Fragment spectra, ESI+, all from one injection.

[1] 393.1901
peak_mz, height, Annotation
202.0777, 36, 
203.0841, 7, 
269.1540, 3, C18H21O2+
301.1437, 4, C18H21O4+
315.1593, 5, C19H23O4+
333.1691, 4, C19H25O5+
347.1854, 3, C20H27O5+
361.1658, 4, 
375.1802, 4, C21H27O6+
393.1889, 100, C21H29O7+ (precursor)
Assignment: Ion formula C21H29O7+; adduct and structure open. RT = 460 s

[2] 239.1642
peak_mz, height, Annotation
57.0335, 9, C3H5O+
121.1011, 12, C9H13+
135.1168, 11, C10H15+
163.0753, 10, 
163.1118, 16, C11H15O+
175.1481, 14, C13H19+
179.1067, 8, C11H15O2+
202.0777, 25, 
211.1692, 41, C13H23O2+
239.1642, 100, C14H23O3+ (precursor)
Assignment: Ion formula C14H23O3+; adduct and structure open. RT = 428 s

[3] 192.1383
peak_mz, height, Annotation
100.0755, 3, C5H10NO+
119.0491, 45, C8H7O+
163.1119, 2, C11H15O+
192.1383, 100, C12H18NO+ (precursor)
Assignment: Ion formula C12H18NO+; adduct and structure open. Likely class: Benzene and substituted derivatives. RT = 441 s

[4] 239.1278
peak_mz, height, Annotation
57.0335, 5, C3H5O+
59.0492, 77, C3H7O+
105.0335, 64, C7H5O+
117.0910, 8, C6H13O2+
163.0754, 100, C10H11O2+
179.1068, 9, C11H15O2+
202.0777, 12, 
207.1019, 5, C12H15O3+
221.1539, 6, 
239.1277, 11, C13H19O4+ (precursor)
Assignment: C13H19O4+; most likely C13H18O4 as [M+H]+. No structure assigned. Likely class: Benzene and substituted derivatives. RT = 420 s.
Chance of each structure for C13H18O4 [M+H]+: 1-(2-hydroxypropoxy)propan-2-yl benzoate, CC(O)COCC(C)OC(=O)c1ccccc1 10%; none of these 90%

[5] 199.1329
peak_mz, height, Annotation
69.0699, 63, C5H9+
74.0964, 65, 
81.0698, 36, C6H9+
93.0698, 37, C7H9+
95.0855, 23, C7H11+
97.0648, 20, C6H9O+
97.1011, 32, C7H13+
121.1012, 100, C9H13+
139.1118, 98, C9H15O+
171.1166, 21, 
Assignment: Ion formula C11H19O3+; adduct and structure open. RT = 450 s

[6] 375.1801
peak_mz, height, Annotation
202.0777, 54, 
203.0835, 8, 
269.1534, 6, C18H21O2+
297.1483, 8, C19H21O3+
315.1234, 5, C18H19O5+
315.1578, 7, 
329.1746, 5, C20H25O4+
343.1533, 7, C20H23O5+
357.1691, 9, C21H25O5+
375.1790, 100, C21H27O6+ (precursor)
Assignment: C21H27O6+; most likely C21H26O6 as [M+H]+. No structure assigned. RT = 448 s

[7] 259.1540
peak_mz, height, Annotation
121.1012, 19, C9H13+
131.0856, 35, C10H11+
149.0961, 44, C10H13O+
153.0909, 41, C9H13O2+
167.1067, 35, C10H15O2+
181.1224, 23, C11H17O2+
195.1016, 100, C11H15O3+
202.0777, 30, 
213.1122, 80, C11H17O4+
227.1277, 29, C12H19O4+
Assignment: C13H23O5+; most likely C13H22O5 as [M+H]+. No structure assigned. RT = 433 s.
Chance of each structure for C13H22O5 [M+H]+: dimethyl 4-oxoundecanedioate, COC(=O)CCCCCCC(=O)CCC(=O)OC 13%; none of these 87%

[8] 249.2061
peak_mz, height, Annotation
57.0699, 14, C4H9+
59.0491, 100, C3H7O+
115.1117, 12, C7H15O+
117.0909, 5, C6H13O2+
173.1537, 6, C10H21O2+
175.0754, 5, 
189.0912, 4, 
202.0777, 9, 
Assignment: C13H29O4+; most likely C13H28O4 as [M+H]+. No structure assigned. Likely class: Organooxygen compounds. RT = 453 s.
Chance of each structure for C13H28O4 [M+H]+: Tri(propylene glycol) butyl ether, CCCCOCC(C)OCC(C)OCC(C)O 11%; 2-[2-(2-butoxypropoxy)propoxy]propan-1-ol, CCCCOC(C)COC(C)COC(C)CO 4%; 3-[3-(3-butoxypropoxy)propoxy]propan-1-ol, CCCCOCCCOCCCOCCCO 3%; none of these 82%

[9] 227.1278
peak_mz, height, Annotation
121.1011, 27, C9H13+
125.0961, 20, C8H13O+
131.0855, 37, C10H11+
139.1118, 22, 
149.0961, 36, C10H13O+
153.0910, 58, C9H13O2+
167.1066, 53, C10H15O2+
195.1015, 100, C11H15O3+
202.0777, 17, 
213.1121, 56, 
Assignment: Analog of Methyl jasmonate (CCC=CCC1C(=O)CCC1CC(=O)OC); mass difference +1.9793, +O -CH2. That gives C12H18O4 ([M+H]+). The link is tentative. May be an in-source fragment of scan 7. RT = 433 s

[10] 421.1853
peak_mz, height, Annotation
202.0777, 49, 
203.0835, 8, 
283.1331, 6, C18H19O3+
343.1535, 8, C20H23O5+
361.1283, 5, C19H21O7+
361.1656, 6, C20H25O6+
371.1486, 5, C21H23O6+
389.1595, 8, C21H25O7+
403.1747, 10, C22H27O7+
421.1841, 100, C22H29O8+ (precursor)
Assignment: C22H29O8+; most likely C22H28O8 as [M+H]+. No structure assigned. RT = 430 s

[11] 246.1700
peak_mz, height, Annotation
133.1011, 20, C10H13+
151.1117, 15, C10H15O+
161.0961, 5, C11H13O+
179.1066, 12, C11H15O2+
197.1170, 7, C11H17O3+
202.0777, 6, 
211.1328, 5, C12H19O3+
215.1277, 100, C11H19O4+
229.1432, 23, C12H21O4+
Assignment: Ion formula C12H24NO4+; adduct and structure open. RT = 441 s

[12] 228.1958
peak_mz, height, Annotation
81.0698, 39, C6H9+
83.0855, 44, C6H11+
95.0855, 100, C7H11+
97.1011, 33, C7H13+
109.1011, 71, C8H13+
175.1481, 83, C13H19+
193.1587, 51, C13H21O+
202.0777, 40, 
211.1693, 26, C13H23O2+
228.1957, 47, C13H26NO2+ (precursor)
Assignment: Ion formula C13H26NO2+; adduct and structure open. Likely class: Fatty Acyls. RT = 461 s

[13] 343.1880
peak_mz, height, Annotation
55.0542, 25, C4H7+
57.0699, 70, C4H9+
83.0855, 34, C6H11+
98.9842, 36, H4O4P+
101.0961, 48, C6H13O+
143.0104, 54, C2H8O5P+
199.0731, 21, C6H16O5P+
202.0777, 35, 
243.0992, 100, C8H20O6P+
343.1892, 61, C14H32O7P+ (precursor)
Assignment: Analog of Bis(2-butoxyethyl) hydrogen phosphate (CCCCOCCOP(=O)(O)OCCOCCCC); mass difference +44.0262, +C2H4O. So [M+H]+ of C14H31O7P. The scaffold is a hypothesis. RT = 463 s

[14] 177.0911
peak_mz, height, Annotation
107.0855, 12, C8H11+
117.0699, 9, C9H9+
121.0648, 8, C8H9O+
131.0856, 18, C10H11+
133.1012, 13, C10H13+
135.0804, 11, C9H11O+
149.0961, 25, C10H13O+
159.0804, 14, C11H11O+
159.1167, 11, 
177.0910, 100, C11H13O2+ (precursor)
Assignment: Ion formula C11H13O2+; adduct and structure open. RT = 455 s

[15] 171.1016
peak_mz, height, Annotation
55.0542, 19, C4H7+
69.0699, 20, C5H9+
83.0856, 100, C6H11+
93.0699, 6, C7H9+
111.0805, 31, C7H11O+
139.0755, 7, C8H11O2+
157.0860, 9, C8H13O3+
Assignment: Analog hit: Suberic acid | O=C(O)CCCCCCC(=O)O | [M+H-H2O]+ | delta +14.0157 | +CH2. That gives C9H15O3+. Treat the relationship as a lead only. RT = 458 s

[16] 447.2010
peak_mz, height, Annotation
202.0777, 57, 
203.0842, 7, 
369.1701, 4, C22H25O5+
387.1436, 5, C21H23O7+
397.1658, 5, C23H25O6+
415.1378, 5, 
415.1745, 7, C23H27O7+
429.1906, 9, C24H29O7+
429.2271, 4, 
447.1999, 100, C24H31O8+ (precursor)
Assignment: C24H31O8+; most likely C24H30O8 as [M+H]+. No structure assigned. RT = 438 s

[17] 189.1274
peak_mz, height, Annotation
119.0857, 4, C9H11+
133.1014, 3, C10H13+
143.0856, 3, C11H11+
145.1012, 3, C11H13+
147.0806, 3, C10H11O+
147.1170, 3, C11H15+
161.0963, 6, C11H13O+
171.1169, 3, C13H15+
174.1038, 3, C12H14O+•
189.1275, 100, C13H17O+ (precursor)
Assignment: Ion formula C13H17O+; adduct and structure open. RT = 441 s

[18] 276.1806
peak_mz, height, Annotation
111.0440, 45, C6H7O2+
149.0961, 44, C10H13O+
177.0909, 15, C11H13O2+
181.1223, 17, C11H17O2+
195.1015, 100, C11H15O3+
202.0777, 58, 
203.0835, 11, 
227.1277, 87, C12H19O4+
244.0974, 7, 
259.1537, 11, C13H23O5+
Assignment: C13H26NO5+; most likely C13H22O5 as [M+NH4]+. No structure assigned. Likely class: Fatty Acyls. RT = 425 s.
Chance of each structure for C13H22O5 [M+NH4]+: dimethyl 6-oxoundecanedioate, COC(=O)CCCCC(=O)CCCCC(=O)OC 24%; none of these 76%

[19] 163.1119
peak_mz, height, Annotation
93.0699, 4, C7H9+
105.0335, 14, C7H5O+
107.0855, 6, C8H11+
121.0647, 3, C8H9O+
121.1013, 5, C9H13+
135.0806, 7, C9H11O+
135.1169, 2, C10H15+
145.0643, 2, 
145.1011, 5, C11H13+
163.1118, 100, C11H15O+ (precursor)
Assignment: Ion formula C11H15O+; adduct and structure open. RT = 437 s

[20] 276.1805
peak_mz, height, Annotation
121.1011, 6, C9H13+
149.0960, 16, C10H13O+
167.1066, 100, C10H15O2+
177.0910, 9, C11H13O2+
181.1221, 12, C11H17O2+
195.1014, 69, C11H15O3+
202.0777, 11, 
209.1170, 6, C12H17O3+
213.1120, 55, C11H17O4+
227.1276, 81, C12H19O4+
Assignment: Ion formula C13H26NO5+; adduct and structure open. RT = 454 s

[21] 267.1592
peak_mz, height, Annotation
57.0699, 9, C4H9+
165.0910, 12, C10H13O2+
202.0777, 20, 
203.0840, 4, 
207.1379, 37, C13H19O2+
211.0966, 7, C11H15O4+
249.1484, 100, C15H21O3+
267.1588, 43, C15H23O4+ (precursor)
Assignment: Ion formula C15H23O4+; adduct and structure open. RT = 455 s

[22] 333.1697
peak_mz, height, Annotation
202.0777, 63, 
203.0835, 12, 
255.1377, 11, C17H19O2+
273.1123, 11, C16H17O4+
273.1479, 13, C17H21O3+
287.1274, 9, C17H19O4+
287.1643, 13, C18H23O3+
301.1438, 9, C18H21O4+
315.1592, 18, C19H23O4+
333.1691, 100, C19H25O5+ (precursor)
Assignment: Ion formula C19H25O5+; adduct and structure open. RT = 432 s

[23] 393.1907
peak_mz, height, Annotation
202.0777, 85, 
203.0849, 17, 
301.1429, 12, C18H21O4+
315.1590, 10, C19H23O4+
333.1324, 13, C18H21O6+
333.1690, 10, C19H25O5+
343.1541, 8, C20H23O5+
361.1646, 13, C20H25O6+
375.1805, 16, C21H27O6+
393.1894, 100, C21H29O7+ (precursor)
Assignment: C21H29O7+; most likely C21H28O7 as [M+H]+. No structure assigned. RT = 430 s

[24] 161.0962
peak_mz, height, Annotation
91.0542, 9, C7H7+
105.0699, 11, C8H9+
107.0491, 2, C7H7O+
117.0699, 5, C9H9+
119.0855, 13, C9H11+
128.0623, 2, C10H8+•
133.0648, 5, C9H9O+
133.1012, 13, C10H13+
143.0855, 11, C11H11+
161.0962, 100, C11H13O+ (precursor)
Assignment: Ion formula C11H13O+; adduct and structure open. RT = 442 s

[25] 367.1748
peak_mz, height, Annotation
202.0777, 100, 
203.0850, 17, 
233.1173, 11, C14H17O3+
247.0962, 11, C14H15O4+
275.1273, 12, C16H19O4+
289.1425, 13, C17H21O4+
307.1513, 13, 
317.1383, 11, C18H21O5+
335.1468, 15, 
367.1736, 95, C19H27O7+ (precursor)
Assignment: C19H27O7+; most likely C19H26O7 as [M+H]+. No structure assigned. RT = 429 s

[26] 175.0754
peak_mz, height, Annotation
91.0542, 7, C7H7+
105.0699, 15, C8H9+
119.0855, 28, C9H11+
133.1013, 19, 
143.0544, 10, 
147.0804, 32, C10H11O+
147.1168, 21, 
152.0595, 20, 
157.1012, 13, 
175.0755, 100, C11H11O2+ (precursor)
Assignment: Ion formula C11H11O2+; adduct and structure open. RT = 443 s

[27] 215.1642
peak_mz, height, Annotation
69.0698, 18, C5H9+
81.0699, 27, C6H9+
83.0855, 21, C6H11+
95.0855, 52, C7H11+
109.1012, 21, C8H13+
121.1012, 18, C9H13+
151.1481, 27, C11H19+
161.1325, 19, C12H17+
202.0777, 20, 
215.1642, 100, C12H23O3+ (precursor)
Assignment: Level 3: related to the [M+H-H2O]+ ion of Dodecanedioic acid, O=C(O)CCCCCCCCCCC(=O)O, with +H2 (+2.0157 Da). Ion formula C12H23O3+. Treat the relationship as a lead only. RT = 460 s

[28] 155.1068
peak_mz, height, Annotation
57.0699, 11, C4H9+
71.0491, 13, C4H7O+
72.9371, 14, 
85.0648, 25, C5H9O+
95.0854, 16, C7H11+
109.1011, 29, C8H13+
113.9636, 81, 
127.1117, 100, C8H15O+
131.9742, 59, 
155.1066, 28, C9H15O2+ (precursor)
Assignment: Ion formula C9H15O2+; adduct and structure open. RT = 461 s

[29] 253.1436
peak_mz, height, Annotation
111.0441, 35, C6H7O2+
151.0754, 33, C9H11O2+
171.1170, 31, C13H15+
189.1275, 44, C13H17O+
202.0777, 71, 
207.1380, 98, C13H19O2+
211.0966, 48, C11H15O4+
217.1223, 59, C14H17O2+
235.1329, 100, C14H19O3+
253.1433, 63, C14H21O4+ (precursor)
Assignment: Ion formula C14H21O4+; adduct and structure open. RT = 438 s

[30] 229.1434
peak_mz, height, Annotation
91.0542, 6, C7H7+
109.1011, 10, C8H13+
133.1012, 49, C10H13+
151.1117, 32, C10H15O+
161.0961, 14, C11H13O+
179.1066, 22, C11H15O2+
197.1171, 9, C11H17O3+
202.0777, 5, 
215.1277, 100, C11H19O4+
229.1429, 5, C12H21O4+ (precursor)
Assignment: Ion formula C12H21O4+; adduct and structure open. RT = 440 s

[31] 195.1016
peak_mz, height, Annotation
91.0542, 11, C7H7+
107.0855, 17, C8H11+
121.1011, 22, C9H13+
125.0961, 21, C8H13O+
131.0855, 50, C10H11+
149.0961, 33, C10H13O+
153.0910, 29, C9H13O2+
167.1066, 37, C10H15O2+
177.0910, 12, C11H13O2+
195.1015, 100, C11H15O3+ (precursor)
Assignment: Ion formula C11H15O3+; adduct and structure open. RT = 433 s

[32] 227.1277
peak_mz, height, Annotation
111.0440, 6, C6H7O2+
121.1011, 15, C9H13+
139.1117, 16, C9H15O+
149.0960, 15, C10H13O+
167.1066, 100, C10H15O2+
177.0909, 7, C11H13O2+
195.1014, 22, C11H15O3+
202.0777, 5, 
209.1535, 6, 
213.1120, 20, C11H17O4+
Assignment: Ion formula C12H19O4+; adduct and structure open. RT = 454 s

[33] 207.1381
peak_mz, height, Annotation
119.0856, 8, C9H11+
133.1013, 8, C10H13+
147.0805, 9, C10H11O+
147.1169, 15, C11H15+
161.0961, 7, C11H13O+
161.1326, 12, C12H17+
171.1170, 8, C13H15+
189.1274, 19, C13H17O+
202.0777, 17, 
207.1371, 100, C13H19O2+ (precursor)
Assignment: Ion formula C13H19O2+; adduct and structure open. RT = 433 s

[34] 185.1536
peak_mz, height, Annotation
57.0335, 70, C3H5O+
67.0542, 21, C5H7+
71.0491, 20, C4H7O+
85.0648, 29, C5H9O+
95.0855, 34, C7H11+
107.0855, 19, C8H11+
109.1012, 57, C8H13+
149.1325, 28, C11H17+
167.1431, 43, C11H19O+
185.1536, 100, C11H21O2+ (precursor)
Assignment: C11H21O2+; most likely C11H20O2 as [M+H]+. No structure assigned. RT = 432 s

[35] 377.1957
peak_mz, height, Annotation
202.0777, 80, 
203.0838, 14, 
299.1275, 15, C18H19O4+
299.1631, 13, 
317.1366, 15, 
345.1326, 16, 
345.1691, 17, C20H25O5+
359.1498, 18, 
359.1847, 22, C21H27O5+
377.1945, 100, C21H29O6+ (precursor)
Assignment: C21H29O6+; most likely C21H28O6 as [M+H]+. No structure assigned. RT = 437 s

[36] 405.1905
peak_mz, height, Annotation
202.0777, 54, 
203.0853, 10, 
327.1231, 6, C19H19O5+
327.1593, 10, C20H23O4+
345.1682, 7, 
355.1540, 6, C21H23O5+
373.1289, 7, 
373.1635, 7, C21H25O6+
387.1810, 10, C22H27O6+
405.1894, 100, C22H29O7+ (precursor)
Assignment: C22H29O7+; most likely C22H28O7 as [M+H]+. No structure assigned. RT = 435 s

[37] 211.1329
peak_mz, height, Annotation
109.1011, 15, C8H13+
119.0854, 11, C9H11+
133.1012, 50, C10H13+
137.0961, 17, C9H13O+
151.0754, 12, C9H11O2+
151.1117, 77, C10H15O+
179.1066, 100, C11H15O2+
193.1223, 19, C12H17O2+
202.0777, 38, 
211.1330, 67, C12H19O3+ (precursor)
Assignment: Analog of Methyl jasmonate (CCC=CCC1C(=O)CCC1CC(=O)OC); mass difference -14.0157, -CH2. So [M+H]+ of C12H18O3. Most simply one CH2 fewer (demethylated form or lower homolog), position undetermined. The formula is firmer than the structure. RT = 430 s

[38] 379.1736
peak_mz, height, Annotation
202.0777, 23, 
203.0827, 4, 
241.1226, 3, C16H17O2+
255.1383, 3, C17H19O2+
273.1482, 3, C17H21O3+
301.1423, 5, 
319.1533, 5, C18H23O5+
347.1479, 5, C19H23O6+
361.1616, 3, 
379.1733, 100, C20H27O7+ (precursor)
Assignment: C20H27O7+; most likely C20H26O7 as [M+H]+. No structure assigned. RT = 429 s

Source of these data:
Listed for the study as a whole: Synechococcus, environmental samples
Mass spectrometer: Orbitrap Exploris 480
Method: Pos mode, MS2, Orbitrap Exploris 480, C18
Material: marine DOM extract only
Data set: DOM Interlab Ring Trial LCMS - Lab 26
Keywords: LCMS, DOM, Algal, Interlab
